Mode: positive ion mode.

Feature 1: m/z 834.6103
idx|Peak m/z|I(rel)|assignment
1|86.0938|3|
2|133.9826|3|
3|184.0738|100|C5H15NO4P+
4|185.0792|8|
5|257.2368|3|
6|436.8163|2|
7|469.2852|3|
8|531.3678|2|
9|624.6048|2|
10|704.5560|3|
11|709.0740|3|
12|732.8115|3|
13|813.5023|2|
14|831.0327|3|
15|832.0848|2|
16|832.5909|4|
17|832.8292|5|
18|834.6075|16|precursor
Annotation: phosphatidylcholine; PC 40:6; C48H84NO8P; [M+H]+. It comes off at 7.2 min.

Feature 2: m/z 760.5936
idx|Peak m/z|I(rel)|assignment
1|184.0732|100|C5H15NO4P+
2|185.0810|8|C9H13O4+
3|758.5615|6|
4|760.5825|55|precursor
Annotation: Lipid: PC 34:1 (C42H82NO8P, [M+H]+). Only the total of carbons and double bonds is known. It comes off at 7.3 min.

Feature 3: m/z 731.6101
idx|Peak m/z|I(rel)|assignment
1|117.1050|2|
2|184.0735|100|C5H15NO4P+
3|185.0816|18|
4|186.0781|4|
5|285.3065|4|
6|341.9312|2|
7|397.6772|4|
8|414.9853|3|
9|420.3173|3|
10|450.8311|2|
11|506.2669|3|
12|599.9601|3|
13|648.2812|3|
14|651.7590|3|
15|669.2094|3|
16|690.1144|3|
17|729.5798|7|
18|731.6122|22|precursor
Annotation: SM 36:1;O2, C41H83N2O6P, [M+H]+; sphingomyelin by its class-specific fragments. It comes off at 7.3 min.

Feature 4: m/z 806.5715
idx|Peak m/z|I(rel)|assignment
1|146.9881|2|
2|184.0738|100|C5H15NO4P+
3|185.0831|6|C9H13O4+
4|245.8438|3|
5|259.2474|2|
6|387.2845|2|
7|766.5491|2|
8|793.6527|2|
9|806.5732|20|precursor
Annotation: Level 3: PC 38:6 | C46H80NO8P | [M+H]+. Sum composition; the individual chains are not resolved. It comes off at 7.7 min.

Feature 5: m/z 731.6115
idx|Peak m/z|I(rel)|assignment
1|117.0734|4|
2|184.0312|2|
3|184.0746|100|
4|184.1335|3|
5|185.0697|7|
6|359.0325|3|
7|369.3462|5|C22H45N2O2+
8|479.3292|4|
9|521.2400|2|
10|545.4504|3|
11|549.1241|2|
12|622.9999|3|
13|710.0582|3|
14|711.9932|3|
15|715.5134|3|
16|729.5907|34|
17|729.7024|3|
18|731.6053|28|precursor
Annotation: [M+H]+ of SM 36:1;O2, C41H83N2O6P (rule-based lipid annotation). Sum composition; the individual chains are not resolved. It comes off at 7.8 min.

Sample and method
Species: Homo sapiens
MS platform: maXis
Study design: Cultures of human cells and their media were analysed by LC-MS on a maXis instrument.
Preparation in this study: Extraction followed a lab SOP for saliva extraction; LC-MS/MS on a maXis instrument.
Method: maXis
Material: cell culture
Project: Human cell cultures
Tags: cell cultures, media
